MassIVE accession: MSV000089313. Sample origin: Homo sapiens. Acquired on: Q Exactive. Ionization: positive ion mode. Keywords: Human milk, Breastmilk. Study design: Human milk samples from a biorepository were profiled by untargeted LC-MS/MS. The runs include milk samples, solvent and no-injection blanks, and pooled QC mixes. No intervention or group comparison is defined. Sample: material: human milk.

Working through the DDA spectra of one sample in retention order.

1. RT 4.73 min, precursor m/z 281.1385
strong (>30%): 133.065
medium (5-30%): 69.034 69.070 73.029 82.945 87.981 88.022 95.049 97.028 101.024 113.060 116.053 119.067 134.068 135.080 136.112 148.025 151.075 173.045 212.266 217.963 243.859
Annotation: Composition C15H21O5+; not identified further.
Fragment ions: m/z 69.034 C4H5O+; m/z 69.070 C5H9+; m/z 73.029 C3H5O2+; m/z 95.049 C6H7O+ (loss of C9H14O4); m/z 97.028 C5H5O2+ (loss of C10H16O3); m/z 101.024 C4H5O3+ (loss of C11H16O2); m/z 113.060 C6H9O2+ (loss of C9H12O3); m/z 133.065 C9H9O+ (loss of C6H12O4); m/z 135.080 C9H11O+ (loss of C6H10O4); m/z 151.075 C9H11O2+ (loss of C6H10O3); m/z 173.045 C7H9O5+ (loss of C8H12)

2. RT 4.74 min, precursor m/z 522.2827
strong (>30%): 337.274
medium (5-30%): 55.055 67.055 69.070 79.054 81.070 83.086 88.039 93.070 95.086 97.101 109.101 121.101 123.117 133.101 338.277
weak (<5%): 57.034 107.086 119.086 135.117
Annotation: Composition C24H45NO9P+; not identified further. Likely class: Glycerophospholipids.
Fragment ions: m/z 55.055 C4H7+; m/z 57.034 C3H5O+; m/z 67.055 C5H7+; m/z 69.070 C5H9+; m/z 79.054 C6H7+; m/z 81.070 C6H9+; m/z 83.086 C6H11+; m/z 88.039 C3H6NO2+; m/z 93.070 C7H9+; m/z 95.086 C7H11+; m/z 97.101 C7H13+; m/z 107.086 C8H11+; m/z 109.101 C8H13+; m/z 119.086 C9H11+; m/z 121.101 C9H13+; m/z 123.117 C9H15+; m/z 133.101 C10H13+; m/z 135.117 C10H15+; m/z 337.274 C21H37O3+ (loss of C3H8NO6P)

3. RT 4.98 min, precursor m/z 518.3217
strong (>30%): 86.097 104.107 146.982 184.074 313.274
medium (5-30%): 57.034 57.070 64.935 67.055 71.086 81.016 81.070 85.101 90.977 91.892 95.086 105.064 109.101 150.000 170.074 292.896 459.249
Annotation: C24H50NO7P, [M+Na]+: LPC 16:0 or an isomer (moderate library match). Class: lysophosphatidylcholine.
Fragment ions: m/z 57.034 C3H5O+; m/z 57.070 C4H9+; m/z 67.055 C5H7+; m/z 71.086 C5H11+; m/z 81.070 C6H9+; m/z 85.101 C6H13+; m/z 86.097 C5H12N+; m/z 95.086 C7H11+; m/z 104.107 C5H14NO+; m/z 109.101 C8H13+; m/z 146.982 C2H5NaO4P+; m/z 313.274 C19H37O3+; m/z 459.249 C21H41NaO7P+ (loss of C3H9N)

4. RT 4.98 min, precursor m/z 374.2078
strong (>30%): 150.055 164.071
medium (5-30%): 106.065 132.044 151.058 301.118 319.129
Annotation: C20H28N3O4+; most likely C20H24N2O4 as [M+NH4]+. No structure assigned. Likely class: Benzene and substituted derivatives.
Structure candidates for C20H24N2O4 [M+NH4]+, most likely first: COC(=O)Nc1ccc(Cc2ccc(NC(=O)OC(C)(C)C)cc2)cc1 (in silico) 0.10; CCCCOC(=O)Nc1ccc(Cc2ccc(NC(=O)OC)cc2)cc1 0.05; none of these 0.85
Fragment ions: m/z 106.065 C7H8N+; m/z 132.044 C8H6NO+; m/z 150.055 C8H8NO2+; m/z 164.071 C9H10NO2+; m/z 301.118 C16H17N2O4+ (loss of C4H11N)

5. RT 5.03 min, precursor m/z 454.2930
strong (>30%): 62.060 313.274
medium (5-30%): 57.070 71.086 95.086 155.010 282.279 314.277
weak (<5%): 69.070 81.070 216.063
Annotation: [M+H]+ of LPE 16:0, C21H44NO7P (rule-based lipid annotation).
Fragment ions: m/z 57.070 C4H9+; m/z 62.060 C2H8NO+; m/z 69.070 C5H9+; m/z 71.086 C5H11+; m/z 81.070 C6H9+; m/z 95.086 C7H11+; m/z 155.010 C3H8O5P+; m/z 216.063 C5H15NO6P+; m/z 282.279 C18H36NO+ (loss of C3H9O6P); m/z 313.274 C19H37O3+ (loss of C2H8NO4P)
